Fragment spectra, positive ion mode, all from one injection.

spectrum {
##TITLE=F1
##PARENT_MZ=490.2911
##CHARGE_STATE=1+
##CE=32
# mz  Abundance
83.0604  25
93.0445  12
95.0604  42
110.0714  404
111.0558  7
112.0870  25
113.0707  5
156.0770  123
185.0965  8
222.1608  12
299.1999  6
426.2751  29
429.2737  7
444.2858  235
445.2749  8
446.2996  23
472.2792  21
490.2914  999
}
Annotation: Likely formula C26H39N3O6 ([M+H]+, ion C26H40N3O6+). Likely class: Carboxylic acids and derivatives. Elutes at 563 s.
Structure candidates for C26H39N3O6 [M+H]+, most likely first: O=C(CCCCCCC1C(=O)C=CC1C=CC(O)CCCCCO)NC(Cc1cnc[nH]1)C(=O)O (in silico) 0.09 | CCCCCC(O)C=CC1C(O)CC(=O)C1CC=CCCCC(=O)NC(Cc1cnc[nH]1)C(=O)O (in silico) 0.04 | none of these 0.87
Peak formulas, by exact mass: 490.2914 C26H40N3O6+ precursor | 444.2858 C25H38N3O4+ loss of CH2O2 | 426.2751 C25H36N3O3+ loss of CH2O2 + H2O | 156.0770 C6H10N3O2+ | 112.0870 C5H10N3+ | 110.0714 C5H8N3+ | 95.0604 C5H7N2+ | 83.0604 C4H7N2+

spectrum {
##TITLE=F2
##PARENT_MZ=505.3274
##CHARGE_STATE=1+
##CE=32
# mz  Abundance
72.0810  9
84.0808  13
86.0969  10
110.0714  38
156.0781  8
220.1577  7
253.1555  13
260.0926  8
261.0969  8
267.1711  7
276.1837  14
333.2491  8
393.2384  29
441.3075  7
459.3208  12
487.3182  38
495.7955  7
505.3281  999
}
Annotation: The ion is C28H45N2O6+. This ion alone may not settle the call. Elutes at 561 s.
Peak formulas, by exact mass: 505.3281 C28H45N2O6+ precursor | 487.3182 C28H43N2O5+ loss of H2O | 459.3208 C27H43N2O4+ loss of CH2O2 | 441.3075 C24H43NO6+• | 393.2384 C21H33N2O5+ | 276.1837 C16H24N2O2+• | 267.1711 C14H23N2O3+ | 260.0926 C14H14NO4+ | 253.1555 C13H21N2O3+ | 220.1577 C13H20N2O+• | 86.0969 C5H12N+ | 84.0808 C5H10N+ | 72.0810 C4H10N+

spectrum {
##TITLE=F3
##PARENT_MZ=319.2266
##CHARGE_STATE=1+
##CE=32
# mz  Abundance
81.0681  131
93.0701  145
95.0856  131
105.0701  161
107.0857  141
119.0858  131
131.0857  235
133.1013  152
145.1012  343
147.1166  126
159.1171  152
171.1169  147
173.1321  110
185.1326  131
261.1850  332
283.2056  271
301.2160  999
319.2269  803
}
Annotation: The ion is C20H31O3+. Elutes at 554 s.
Peak formulas, by exact mass: 319.2269 C20H31O3+ precursor | 301.2160 C20H29O2+ loss of H2O | 283.2056 C20H27O+ loss of 2 H2O | 261.1850 C17H25O2+ loss of C3H6O | 185.1326 C14H17+ | 173.1321 C13H17+ | 171.1169 C13H15+ | 159.1171 C12H15+ | 147.1166 C11H15+ | 145.1012 C11H13+ | 133.1013 C10H13+ | 131.0857 C10H11+ | 119.0858 C9H11+ | 107.0857 C8H11+ | 105.0701 C8H9+ | 95.0856 C7H11+ | 93.0701 C7H9+

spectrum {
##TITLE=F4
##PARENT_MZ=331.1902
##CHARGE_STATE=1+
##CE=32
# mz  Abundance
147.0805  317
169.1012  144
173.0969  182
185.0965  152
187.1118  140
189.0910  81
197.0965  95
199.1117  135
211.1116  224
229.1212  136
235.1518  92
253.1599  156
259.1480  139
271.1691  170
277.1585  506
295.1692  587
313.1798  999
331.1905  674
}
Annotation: Level 3: related to the [M+H-H2O]+ ion of 5,9-dimethyltetracyclo[11.2.1.0,.0,]hexadecane-5,14-dicarboxylic acid, CC1(C(=O)O)CCCC2(C)C3CCC4CC3(CCC12)CC4C(=O)O, with +O -H2 (+13.9793 Da). Ion formula C20H27O4+. The formula is firmer than the structure. Elutes at 569 s.
Peak formulas, by exact mass: 331.1905 C20H27O4+ precursor | 313.1798 C20H25O3+ loss of H2O | 295.1692 C20H23O2+ loss of 2 H2O | 277.1585 C20H21O+ loss of 3 H2O | 253.1599 C18H21O+ loss of C2H6O3 | 211.1116 C15H15O+ | 199.1117 C14H15O+ | 197.0965 C14H13O+ | 187.1118 C13H15O+ | 185.0965 C13H13O+ | 173.0969 C12H13O+ | 169.1012 C13H13+ | 147.0805 C10H11O+

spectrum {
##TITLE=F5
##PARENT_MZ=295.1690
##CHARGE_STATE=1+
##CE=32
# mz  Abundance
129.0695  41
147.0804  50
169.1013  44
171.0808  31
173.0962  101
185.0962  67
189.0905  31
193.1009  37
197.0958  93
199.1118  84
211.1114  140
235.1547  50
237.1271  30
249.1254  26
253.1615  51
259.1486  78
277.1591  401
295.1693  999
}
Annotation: The ion is C20H23O2+. Co-elutes with F4, which gives this ion as a fragment: possibly formed in the source. Elutes at 572 s.
Peak formulas, by exact mass: 295.1693 C20H23O2+ precursor | 277.1591 C20H21O+ loss of H2O | 259.1486 C20H19+ loss of 2 H2O | 237.1271 C17H17O+ loss of C3H6O | 211.1114 C15H15O+ loss of C5H8O | 199.1118 C14H15O+ loss of C6H8O | 197.0958 C14H13O+ loss of C6H10O | 193.1009 C15H13+ | 189.0905 C12H13O2+ | 185.0962 C13H13O+ | 173.0962 C12H13O+ | 171.0808 C12H11O+ | 169.1013 C13H13+ | 147.0804 C10H11O+ | 129.0695 C10H9+

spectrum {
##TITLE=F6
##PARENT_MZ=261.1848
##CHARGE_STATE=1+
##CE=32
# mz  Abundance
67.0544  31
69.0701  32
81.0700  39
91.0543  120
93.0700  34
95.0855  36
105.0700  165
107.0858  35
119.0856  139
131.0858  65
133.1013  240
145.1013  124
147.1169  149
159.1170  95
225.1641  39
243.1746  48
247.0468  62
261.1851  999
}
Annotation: The ion is C17H25O2+. May be an in-source fragment of F3. Elutes at 554 s.
Peak formulas, by exact mass: 261.1851 C17H25O2+ precursor | 243.1746 C17H23O+ loss of H2O | 225.1641 C17H21+ loss of 2 H2O | 159.1170 C12H15+ | 147.1169 C11H15+ | 145.1013 C11H13+ | 133.1013 C10H13+ | 131.0858 C10H11+ | 119.0856 C9H11+ | 107.0858 C8H11+ | 105.0700 C8H9+ | 95.0855 C7H11+ | 93.0700 C7H9+ | 91.0543 C7H7+ | 81.0700 C6H9+ | 69.0701 C5H9+ | 67.0544 C5H7+

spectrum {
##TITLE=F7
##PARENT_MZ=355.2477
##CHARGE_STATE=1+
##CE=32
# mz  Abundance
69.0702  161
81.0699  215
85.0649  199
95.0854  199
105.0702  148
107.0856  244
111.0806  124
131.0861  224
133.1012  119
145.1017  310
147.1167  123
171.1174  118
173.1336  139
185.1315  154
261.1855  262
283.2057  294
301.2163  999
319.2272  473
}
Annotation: The ion is C20H35O5+. Elutes at 555 s.
Structure candidates for C20H34O5 [M+H]+, most likely first: CC1CCC2(CO)C(C(=O)O)=CCCC2C1(C)CCC(CO)CCO 0.06 | dinoprost, CCCCCC(O)C=CC1C(O)CC(O)C1CC=CCCCC(=O)O 0.05 | none of these 0.89
Peak formulas, by exact mass: 319.2272 C20H31O3+ loss of 2 H2O | 301.2163 C20H29O2+ loss of 3 H2O | 283.2057 C20H27O+ loss of H8O4 | 261.1855 C17H25O2+ loss of C3H10O3 | 173.1336 C13H17+ | 171.1174 C13H15+ | 147.1167 C11H15+ | 145.1017 C11H13+ | 133.1012 C10H13+ | 131.0861 C10H11+ | 111.0806 C7H11O+ | 107.0856 C8H11+ | 105.0702 C8H9+ | 95.0854 C7H11+ | 85.0649 C5H9O+ | 81.0699 C6H9+ | 69.0702 C5H9+

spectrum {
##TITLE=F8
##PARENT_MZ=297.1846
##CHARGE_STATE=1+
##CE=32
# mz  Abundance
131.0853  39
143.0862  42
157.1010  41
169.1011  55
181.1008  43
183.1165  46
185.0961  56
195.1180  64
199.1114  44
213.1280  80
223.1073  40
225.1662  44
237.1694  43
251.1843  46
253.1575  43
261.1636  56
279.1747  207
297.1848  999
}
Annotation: The ion is C20H25O2+. Elutes at 573 s.
Peak formulas, by exact mass: 297.1848 C20H25O2+ precursor | 279.1747 C20H23O+ loss of H2O | 261.1636 C20H21+ loss of 2 H2O | 213.1280 C15H17O+ loss of C5H8O | 199.1114 C14H15O+ loss of C6H10O | 195.1180 C15H15+ | 185.0961 C13H13O+ | 183.1165 C14H15+ | 181.1008 C14H13+ | 169.1011 C13H13+ | 157.1010 C12H13+ | 143.0862 C11H11+ | 131.0853 C10H11+

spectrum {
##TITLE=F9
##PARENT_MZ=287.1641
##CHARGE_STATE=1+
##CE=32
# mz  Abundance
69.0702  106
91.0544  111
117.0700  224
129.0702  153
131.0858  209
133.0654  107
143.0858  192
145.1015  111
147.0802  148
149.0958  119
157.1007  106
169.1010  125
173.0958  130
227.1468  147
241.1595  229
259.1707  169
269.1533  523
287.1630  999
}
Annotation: The ion is C18H23O3+. Elutes at 552 s.
Peak formulas, by exact mass: 287.1630 C18H23O3+ precursor | 269.1533 C18H21O2+ loss of H2O | 241.1595 C17H21O+ loss of CH2O2 | 173.0958 C12H13O+ | 169.1010 C13H13+ | 157.1007 C12H13+ | 149.0958 C10H13O+ | 147.0802 C10H11O+ | 145.1015 C11H13+ | 143.0858 C11H11+ | 133.0654 C9H9O+ | 131.0858 C10H11+ | 129.0702 C10H9+ | 117.0700 C9H9+ | 91.0544 C7H7+ | 69.0702 C5H9+

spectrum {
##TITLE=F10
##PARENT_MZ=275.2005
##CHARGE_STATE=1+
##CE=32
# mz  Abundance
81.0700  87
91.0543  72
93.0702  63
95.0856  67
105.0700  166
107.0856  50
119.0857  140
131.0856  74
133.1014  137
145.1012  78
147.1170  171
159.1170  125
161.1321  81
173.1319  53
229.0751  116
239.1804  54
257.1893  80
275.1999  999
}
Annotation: The ion is C18H27O2+. Likely class: Fatty Acyls. Elutes at 555 s.
Peak formulas, by exact mass: 275.1999 C18H27O2+ precursor | 257.1893 C18H25O+ loss of H2O | 239.1804 C18H23+ loss of 2 H2O | 173.1319 C13H17+ | 161.1321 C12H17+ | 159.1170 C12H15+ | 147.1170 C11H15+ | 145.1012 C11H13+ | 133.1014 C10H13+ | 131.0856 C10H11+ | 119.0857 C9H11+ | 107.0856 C8H11+ | 105.0700 C8H9+ | 95.0856 C7H11+ | 93.0702 C7H9+ | 91.0543 C7H7+ | 81.0700 C6H9+

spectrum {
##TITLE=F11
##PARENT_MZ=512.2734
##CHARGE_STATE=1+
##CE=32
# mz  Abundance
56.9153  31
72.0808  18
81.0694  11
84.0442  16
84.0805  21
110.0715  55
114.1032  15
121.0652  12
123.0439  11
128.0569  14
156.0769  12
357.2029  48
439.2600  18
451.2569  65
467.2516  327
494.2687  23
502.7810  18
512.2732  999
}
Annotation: The ion is C26H39N3NaO6+. This ion alone may not settle the call. Elutes at 565 s.
Peak formulas, by exact mass: 512.2732 C26H39N3NaO6+ precursor | 467.2516 C25H36N2NaO5+ loss of CH3NO | 451.2569 C25H36N2NaO4+ loss of CH3NO2 | 439.2600 C26H35N2O4+ loss of H4NNaO2 | 114.1032 C5H12N3+ | 110.0715 C5H8N3+ | 84.0805 C5H10N+ | 84.0442 C4H6NO+ | 72.0808 C4H10N+

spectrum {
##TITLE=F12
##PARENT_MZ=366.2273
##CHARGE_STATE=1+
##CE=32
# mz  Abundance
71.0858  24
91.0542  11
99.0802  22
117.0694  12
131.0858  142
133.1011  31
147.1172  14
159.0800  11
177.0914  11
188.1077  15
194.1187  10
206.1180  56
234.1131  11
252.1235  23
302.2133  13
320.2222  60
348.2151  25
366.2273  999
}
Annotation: Likely formula C20H31NO5 ([M+H]+, ion C20H32NO5+). Elutes at 561 s.
Peak formulas, by exact mass: 366.2273 C20H32NO5+ precursor | 320.2222 C19H30NO3+ loss of CH2O2 | 252.1235 C13H18NO4+ | 234.1131 C13H16NO3+ | 206.1180 C12H16NO2+ | 194.1187 C11H16NO2+ | 188.1077 C12H14NO+ | 177.0914 C11H13O2+ | 159.0800 C11H11O+ | 147.1172 C11H15+ | 133.1011 C10H13+ | 131.0858 C10H11+ | 117.0694 C9H9+ | 99.0802 C6H11O+ | 91.0542 C7H7+ | 71.0858 C5H11+

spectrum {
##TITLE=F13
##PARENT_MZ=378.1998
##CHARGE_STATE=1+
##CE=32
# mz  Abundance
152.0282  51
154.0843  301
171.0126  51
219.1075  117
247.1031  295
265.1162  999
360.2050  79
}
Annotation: No annotation. Elutes at 554 s.

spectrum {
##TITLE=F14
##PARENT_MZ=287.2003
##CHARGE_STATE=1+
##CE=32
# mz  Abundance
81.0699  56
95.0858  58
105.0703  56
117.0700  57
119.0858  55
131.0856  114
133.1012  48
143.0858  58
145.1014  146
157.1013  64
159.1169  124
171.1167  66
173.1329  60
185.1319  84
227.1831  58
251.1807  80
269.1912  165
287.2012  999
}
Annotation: The ion is C19H27O2+. Elutes at 572 s.
Peak formulas, by exact mass: 287.2012 C19H27O2+ precursor | 269.1912 C19H25O+ loss of H2O | 185.1319 C14H17+ | 173.1329 C13H17+ | 171.1167 C13H15+ | 159.1169 C12H15+ | 157.1013 C12H13+ | 145.1014 C11H13+ | 143.0858 C11H11+ | 133.1012 C10H13+ | 131.0856 C10H11+ | 119.0858 C9H11+ | 117.0700 C9H9+ | 105.0703 C8H9+ | 95.0858 C7H11+ | 81.0699 C6H9+

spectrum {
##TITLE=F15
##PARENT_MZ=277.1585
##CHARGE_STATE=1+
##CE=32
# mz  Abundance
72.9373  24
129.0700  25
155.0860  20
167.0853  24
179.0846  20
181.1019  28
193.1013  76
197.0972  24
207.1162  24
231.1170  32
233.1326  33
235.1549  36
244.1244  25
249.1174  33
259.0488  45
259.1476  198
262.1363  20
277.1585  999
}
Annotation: Ion formula probably C20H21O+. Elutes at 571 s.
Peak formulas, by exact mass: 277.1585 C20H21O+ precursor | 262.1363 C19H18O+• | 259.1476 C20H19+ loss of H2O | 244.1244 C19H16+• | 233.1326 C18H17+ loss of C2H4O | 231.1170 C18H15+ loss of C2H6O | 207.1162 C16H15+ loss of C4H6O | 197.0972 C14H13O+ loss of C6H8 | 193.1013 C15H13+ loss of C5H8O | 181.1019 C14H13+ loss of C6H8O | 167.0853 C13H11+ | 155.0860 C12H11+ | 129.0700 C10H9+

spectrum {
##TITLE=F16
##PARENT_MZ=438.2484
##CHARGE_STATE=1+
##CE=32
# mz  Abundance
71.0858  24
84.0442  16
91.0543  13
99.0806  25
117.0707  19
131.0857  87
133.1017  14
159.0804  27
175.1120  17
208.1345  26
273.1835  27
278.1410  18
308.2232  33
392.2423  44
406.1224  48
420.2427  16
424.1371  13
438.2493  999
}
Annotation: Likely formula C23H35NO7 ([M+H]+, ion C23H36NO7+). Likely class: Carboxylic acids and derivatives. Elutes at 568 s.
Peak formulas, by exact mass: 438.2493 C23H36NO7+ precursor | 392.2423 C22H34NO5+ loss of CH2O2 | 308.2232 C18H30NO3+ | 175.1120 C12H15O+ | 159.0804 C11H11O+ | 133.1017 C10H13+ | 131.0857 C10H11+ | 117.0707 C9H9+ | 99.0806 C6H11O+ | 91.0543 C7H7+ | 84.0442 C4H6NO+ | 71.0858 C5H11+

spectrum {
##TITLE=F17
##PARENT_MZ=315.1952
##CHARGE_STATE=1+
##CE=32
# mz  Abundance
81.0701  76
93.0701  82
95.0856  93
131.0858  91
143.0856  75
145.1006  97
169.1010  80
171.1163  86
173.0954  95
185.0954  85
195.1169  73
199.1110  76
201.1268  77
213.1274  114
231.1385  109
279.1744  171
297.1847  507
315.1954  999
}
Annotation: The ion is C20H27O3+. Elutes at 570 s.
Peak formulas, by exact mass: 315.1954 C20H27O3+ precursor | 297.1847 C20H25O2+ loss of H2O | 279.1744 C20H23O+ loss of 2 H2O | 231.1385 C15H19O2+ loss of C5H8O | 213.1274 C15H17O+ | 201.1268 C14H17O+ | 199.1110 C14H15O+ | 195.1169 C15H15+ | 185.0954 C13H13O+ | 173.0954 C12H13O+ | 171.1163 C13H15+ | 169.1010 C13H13+ | 145.1006 C11H13+ | 143.0856 C11H11+ | 131.0858 C10H11+ | 95.0856 C7H11+ | 93.0701 C7H9+ | 81.0701 C6H9+

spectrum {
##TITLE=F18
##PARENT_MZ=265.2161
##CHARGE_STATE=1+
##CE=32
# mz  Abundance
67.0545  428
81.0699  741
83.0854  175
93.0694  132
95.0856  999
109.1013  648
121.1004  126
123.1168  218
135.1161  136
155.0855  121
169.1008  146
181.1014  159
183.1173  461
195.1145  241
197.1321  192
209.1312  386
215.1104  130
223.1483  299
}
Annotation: The ion is C17H29O2+. Elutes at 556 s.
Peak formulas, by exact mass: 135.1161 C10H15+ | 123.1168 C9H15+ | 121.1004 C9H13+ | 109.1013 C8H13+ | 95.0856 C7H11+ | 93.0694 C7H9+ | 83.0854 C6H11+ | 81.0699 C6H9+ | 67.0545 C5H7+

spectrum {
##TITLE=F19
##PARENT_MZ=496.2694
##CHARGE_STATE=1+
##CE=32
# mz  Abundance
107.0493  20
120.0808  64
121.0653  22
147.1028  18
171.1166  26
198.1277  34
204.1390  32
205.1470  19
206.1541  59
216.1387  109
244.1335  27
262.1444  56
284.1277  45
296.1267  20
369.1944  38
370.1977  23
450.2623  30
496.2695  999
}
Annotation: Ion formula probably C29H38NO6+. Elutes at 565 s.
Peak formulas, by exact mass: 496.2695 C29H38NO6+ precursor | 369.1944 C22H27NO4+• | 296.1267 C15H20O6+• | 284.1277 C17H18NO3+ | 262.1444 C15H20NO3+ | 244.1335 C15H18NO2+ | 216.1387 C14H18NO+ | 206.1541 C13H20NO+ | 205.1470 C13H19NO+• | 204.1390 C13H18NO+ | 198.1277 C14H16N+ | 171.1166 C13H15+ | 121.0653 C8H9O+ | 120.0808 C8H10N+ | 107.0493 C7H7O+

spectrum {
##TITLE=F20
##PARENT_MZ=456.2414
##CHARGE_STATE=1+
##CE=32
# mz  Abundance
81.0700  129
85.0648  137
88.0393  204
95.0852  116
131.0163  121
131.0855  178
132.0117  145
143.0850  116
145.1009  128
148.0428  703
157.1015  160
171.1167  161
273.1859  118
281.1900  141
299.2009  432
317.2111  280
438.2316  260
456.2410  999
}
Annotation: The ion is C23H38NO6S+. Elutes at 554 s.
Peak formulas, by exact mass: 456.2410 C23H38NO6S+ precursor | 438.2316 C23H36NO5S+ loss of H2O | 317.2111 C20H29O3+ | 299.2009 C20H27O2+ | 281.1900 C20H25O+ | 273.1859 C18H25O2+ | 171.1167 C13H15+ | 157.1015 C12H13+ | 148.0428 C5H10NO2S+ | 145.1009 C11H13+ | 143.0850 C11H11+ | 132.0117 C4H6NO2S+ | 131.0855 C10H11+ | 131.0163 C5H7O2S+ | 95.0852 C7H11+ | 88.0393 C3H6NO2+ | 85.0648 C5H9O+ | 81.0700 C6H9+

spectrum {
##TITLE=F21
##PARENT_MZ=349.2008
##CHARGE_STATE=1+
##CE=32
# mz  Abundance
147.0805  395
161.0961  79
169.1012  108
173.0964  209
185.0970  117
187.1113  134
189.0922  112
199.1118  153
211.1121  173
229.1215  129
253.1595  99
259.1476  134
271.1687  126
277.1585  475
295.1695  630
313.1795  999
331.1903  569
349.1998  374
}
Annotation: The ion is C20H29O5+. Elutes at 569 s.
Peak formulas, by exact mass: 349.1998 C20H29O5+ precursor | 331.1903 C20H27O4+ loss of H2O | 313.1795 C20H25O3+ loss of 2 H2O | 295.1695 C20H23O2+ loss of 3 H2O | 277.1585 C20H21O+ loss of H8O4 | 271.1687 C18H23O2+ loss of C2H6O3 | 259.1476 C20H19+ loss of H10O5 | 253.1595 C18H21O+ loss of C2H8O4 | 199.1118 C14H15O+ | 187.1113 C13H15O+ | 185.0970 C13H13O+ | 173.0964 C12H13O+ | 169.1012 C13H13+ | 161.0961 C11H13O+ | 147.0805 C10H11O+

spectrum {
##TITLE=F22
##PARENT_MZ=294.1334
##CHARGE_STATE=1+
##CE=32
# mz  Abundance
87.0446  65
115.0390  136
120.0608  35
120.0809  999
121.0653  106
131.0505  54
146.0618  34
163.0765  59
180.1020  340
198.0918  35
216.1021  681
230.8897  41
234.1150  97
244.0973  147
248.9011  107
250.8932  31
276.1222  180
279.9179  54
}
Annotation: Likely formula C15H19NO5 ([M+H]+, ion C15H20NO5+). Likely class: Carboxylic acids and derivatives. Elutes at 557 s.
Structure candidates for C15H19NO5 [M+H]+, most likely first: COC(=O)C(Cc1ccccc1)NC(=O)CC(C)C(=O)O 0.06 | COC(=O)C(Cc1ccccc1)NC(=O)CCCC(=O)O 0.05 | COC(=O)C(Cc1ccccc1)NC(=O)C(C)CC(=O)O 0.05 | none of these 0.84
Peak formulas, by exact mass: 244.0973 C14H14NO3+ loss of CH6O2 | 216.1021 C13H14NO2+ loss of C2H6O3 | 180.1020 C10H14NO2+ | 121.0653 C8H9O+ | 120.0809 C8H10N+ | 115.0390 C5H7O3+ | 87.0446 C4H7O2+

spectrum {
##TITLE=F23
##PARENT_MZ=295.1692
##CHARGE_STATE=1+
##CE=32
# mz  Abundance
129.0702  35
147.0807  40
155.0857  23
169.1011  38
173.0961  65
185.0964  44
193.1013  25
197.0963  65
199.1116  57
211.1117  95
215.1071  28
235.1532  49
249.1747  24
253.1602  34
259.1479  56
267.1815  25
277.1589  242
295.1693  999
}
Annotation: The ion is C20H23O2+. Elutes at 551 s.
Peak formulas, by exact mass: 295.1693 C20H23O2+ precursor | 277.1589 C20H21O+ loss of H2O | 259.1479 C20H19+ loss of 2 H2O | 215.1071 C14H15O2+ loss of C6H8 | 211.1117 C15H15O+ loss of C5H8O | 199.1116 C14H15O+ loss of C6H8O | 197.0963 C14H13O+ loss of C6H10O | 193.1013 C15H13+ | 185.0964 C13H13O+ | 173.0961 C12H13O+ | 169.1011 C13H13+ | 155.0857 C12H11+ | 147.0807 C10H11O+ | 129.0702 C10H9+

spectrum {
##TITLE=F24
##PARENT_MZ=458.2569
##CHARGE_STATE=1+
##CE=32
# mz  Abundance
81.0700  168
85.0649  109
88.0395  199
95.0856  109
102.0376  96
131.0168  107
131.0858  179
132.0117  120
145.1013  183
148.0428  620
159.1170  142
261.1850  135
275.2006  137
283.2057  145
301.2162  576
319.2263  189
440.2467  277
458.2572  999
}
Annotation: The ion is C23H40NO6S+. Elutes at 562 s.
Peak formulas, by exact mass: 458.2572 C23H40NO6S+ precursor | 440.2467 C23H38NO5S+ loss of H2O | 319.2263 C20H31O3+ | 301.2162 C20H29O2+ | 283.2057 C20H27O+ | 275.2006 C18H27O2+ | 261.1850 C17H25O2+ | 159.1170 C12H15+ | 148.0428 C5H10NO2S+ | 145.1013 C11H13+ | 132.0117 C4H6NO2S+ | 131.0858 C10H11+ | 131.0168 C5H7O2S+ | 102.0376 C4H8NS+ | 95.0856 C7H11+ | 88.0395 C3H6NO2+ | 85.0649 C5H9O+ | 81.0700 C6H9+

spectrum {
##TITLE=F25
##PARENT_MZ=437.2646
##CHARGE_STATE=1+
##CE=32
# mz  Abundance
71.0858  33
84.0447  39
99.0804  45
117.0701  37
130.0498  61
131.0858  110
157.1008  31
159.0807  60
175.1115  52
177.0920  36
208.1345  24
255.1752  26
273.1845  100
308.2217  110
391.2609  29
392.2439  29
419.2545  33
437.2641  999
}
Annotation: Ion formula probably C23H37N2O6+. Elutes at 556 s.
Peak formulas, by exact mass: 437.2641 C23H37N2O6+ precursor | 419.2545 C23H35N2O5+ loss of H2O | 392.2439 C22H34NO5+ loss of CH3NO | 391.2609 C22H35N2O4+ loss of CH2O2 | 308.2217 C18H30NO3+ | 273.1845 C18H25O2+ | 255.1752 C18H23O+ | 177.0920 C11H13O2+ | 175.1115 C12H15O+ | 159.0807 C11H11O+ | 157.1008 C12H13+ | 131.0858 C10H11+ | 130.0498 C5H8NO3+ | 117.0701 C9H9+ | 99.0804 C6H11O+ | 84.0447 C4H6NO+ | 71.0858 C5H11+

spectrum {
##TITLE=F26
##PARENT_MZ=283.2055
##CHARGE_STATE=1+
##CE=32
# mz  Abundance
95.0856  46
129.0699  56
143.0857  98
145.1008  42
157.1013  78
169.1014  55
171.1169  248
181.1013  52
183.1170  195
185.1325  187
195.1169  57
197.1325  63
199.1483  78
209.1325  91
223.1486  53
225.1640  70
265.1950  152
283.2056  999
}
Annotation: The ion is C20H27O+. Elutes at 554 s.
Peak formulas, by exact mass: 283.2056 C20H27O+ precursor | 265.1950 C20H25+ loss of H2O | 225.1640 C17H21+ loss of C3H6O | 223.1486 C17H19+ loss of C3H8O | 209.1325 C16H17+ loss of C4H10O | 199.1483 C15H19+ loss of C5H8O | 197.1325 C15H17+ loss of C5H10O | 195.1169 C15H15+ loss of C5H12O | 185.1325 C14H17+ loss of C6H10O | 183.1170 C14H15+ | 181.1013 C14H13+ | 171.1169 C13H15+ | 169.1014 C13H13+ | 157.1013 C12H13+ | 145.1008 C11H13+ | 143.0857 C11H11+ | 129.0699 C10H9+ | 95.0856 C7H11+

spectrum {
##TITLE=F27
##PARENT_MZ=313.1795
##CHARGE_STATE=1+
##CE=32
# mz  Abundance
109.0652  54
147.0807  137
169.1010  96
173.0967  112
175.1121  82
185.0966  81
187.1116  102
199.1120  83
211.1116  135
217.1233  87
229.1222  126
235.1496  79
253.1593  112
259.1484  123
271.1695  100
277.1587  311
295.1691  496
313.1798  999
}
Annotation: The ion is C20H25O3+. Possibly an in-source product of F21. Elutes at 570 s.
Peak formulas, by exact mass: 313.1798 C20H25O3+ precursor | 295.1691 C20H23O2+ loss of H2O | 277.1587 C20H21O+ loss of 2 H2O | 271.1695 C18H23O2+ loss of C2H2O | 259.1484 C20H19+ loss of 3 H2O | 253.1593 C18H21O+ loss of C2H4O2 | 229.1222 C15H17O2+ loss of C5H8O | 217.1233 C14H17O2+ loss of C6H8O | 211.1116 C15H15O+ | 199.1120 C14H15O+ | 187.1116 C13H15O+ | 185.0966 C13H13O+ | 175.1121 C12H15O+ | 173.0967 C12H13O+ | 169.1010 C13H13+ | 147.0807 C10H11O+ | 109.0652 C7H9O+

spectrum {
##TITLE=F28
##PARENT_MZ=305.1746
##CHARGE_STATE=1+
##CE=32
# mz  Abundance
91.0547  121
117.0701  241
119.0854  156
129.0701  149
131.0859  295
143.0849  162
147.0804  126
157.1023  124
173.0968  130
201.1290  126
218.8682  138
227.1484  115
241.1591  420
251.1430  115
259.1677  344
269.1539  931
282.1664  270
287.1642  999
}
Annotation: No confident match or formula. Elutes at 550 s.

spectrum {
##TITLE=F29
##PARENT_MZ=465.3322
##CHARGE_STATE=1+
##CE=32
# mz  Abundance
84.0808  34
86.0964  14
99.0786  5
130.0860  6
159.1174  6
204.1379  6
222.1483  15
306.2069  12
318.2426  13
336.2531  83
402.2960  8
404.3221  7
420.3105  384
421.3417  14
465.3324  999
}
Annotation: Ion formula probably C26H45N2O5+. Elutes at 558 s.
Peak formulas, by exact mass: 465.3324 C26H45N2O5+ precursor | 420.3105 C25H42NO4+ loss of CH3NO | 336.2531 C20H34NO3+ | 222.1483 C13H20NO2+ | 84.0808 C5H10N+

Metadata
Sample origin: Homo sapiens
Acquired on: Thermo Q Exactive HF-X Orbitrap
Clinical group: low semen quality
Birth outcome: Not-live birth
Material: seminal plasma
Run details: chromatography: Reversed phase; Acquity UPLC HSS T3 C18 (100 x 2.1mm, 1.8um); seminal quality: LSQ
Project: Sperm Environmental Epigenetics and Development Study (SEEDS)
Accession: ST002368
